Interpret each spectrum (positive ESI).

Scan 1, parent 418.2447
201.113 [100] (C10H17O4+)
90.977 [69]
96.965 [46]
129.055 [42] (C6H9O3+)
183.102 [28] (C10H15O3+)
147.066 [24] (C6H11O4+)
220.935 [21]
89.060 [20] (C4H9O2+)
133.086 [17] (C6H13O3+)
342.963 [14]
96.961 [14]
135.117 [12] (C10H15+)
111.045 [11] (C6H7O2+)
171.102 [8] (C9H15O3+)
228.813 [8]
282.906 [8]
228.824 [8]
378.397 [7]
255.161 [7]
69.071 [7] (C5H9+)
190.820 [6]
195.138 [6] (C12H19O2+)
121.842 [6]
93.043 [6]
342.773 [6]
131.935 [6]
50.046 [5]
Result: Ion formula C20H36NO8+; adduct and structure open. Observed at 2063 s. Energy setting: 27.5.

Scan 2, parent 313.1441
91.055 [100] (C7H7+)
66.015 [26]
149.024 [23] (C8H5O3+)
95.086 [11] (C7H11+)
57.071 [10] (C4H9+)
96.963 [10]
109.102 [10] (C8H13+)
209.082 [9] (C11H13O4+)
81.071 [8] (C6H9+)
71.086 [8] (C5H11+)
85.102 [7] (C6H13+)
90.977 [7]
97.102 [7] (C7H13+)
83.086 [6] (C6H11+)
191.071 [5] (C11H11O3+)
123.117 [5] (C9H15+)
271.227 [5]
59.050 [4]
69.071 [4]
135.118 [4]
216.911 [4]
123.081 [4]
207.212 [3]
304.775 [3]
248.925 [3]
87.045 [3]
85.874 [3]
144.014 [3]
107.086 [3]
57.034 [3]
88.871 [3]
295.226 [3]
225.209 [3]
108.963 [3]
64.068 [3]
85.066 [3]
Result: [M+H]+ of C19H20O4: Benzyl butyl phthalate, CCCCOC(=O)c1ccccc1C(=O)OCc1ccccc1, or an isomer much like it. Class: Benzene and substituted derivatives. Observed at 2063 s. Energy setting: 27.5.
Chance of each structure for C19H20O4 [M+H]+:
- Benzyl butyl phthalate, CCCCOC(=O)c1ccccc1C(=O)OCc1ccccc1 (0.48)
- something else (0.52)

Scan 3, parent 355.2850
57.071 [100] (C4H9+)
95.086 [60] (C7H11+)
71.086 [55] (C5H11+)
81.071 [52] (C6H9+)
103.076 [39] (C5H11O2+)
90.977 [39]
83.086 [37] (C6H11+)
109.102 [37] (C8H13+)
127.112 [37] (C8H15O+)
69.071 [32] (C5H9+)
85.102 [30] (C6H13+)
67.055 [27] (C5H7+)
97.102 [23] (C7H13+)
155.143 [23] (C10H19O+)
96.965 [19]
164.921 [18]
355.285 [18] (C21H39O4+ (precursor))
123.117 [15] (C9H15+)
59.050 [14] (C3H7O+)
104.079 [14]
141.128 [12] (C9H17O+)
263.237 [11]
121.102 [10] (C9H13+)
127.076 [10] (C7H11O2+)
335.137 [10]
133.101 [9] (C10H13+)
166.055 [9]
119.086 [8] (C9H11+)
105.095 [8]
228.906 [8]
68.026 [8]
94.987 [7]
Result: Ion formula C21H39O4+; adduct and structure open. Possibly formed in the source. Observed at 2064 s. Energy setting: 27.5.

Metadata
Sample origin: Homo sapiens
Acquired on: Thermo Q Exactive Orbitrap
Study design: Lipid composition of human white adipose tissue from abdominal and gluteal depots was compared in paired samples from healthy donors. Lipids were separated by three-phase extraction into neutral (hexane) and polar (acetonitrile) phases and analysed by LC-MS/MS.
Extract: acetonitrile phase (polar lipids)
Material: adipose tissue
Clinical group: healthy
This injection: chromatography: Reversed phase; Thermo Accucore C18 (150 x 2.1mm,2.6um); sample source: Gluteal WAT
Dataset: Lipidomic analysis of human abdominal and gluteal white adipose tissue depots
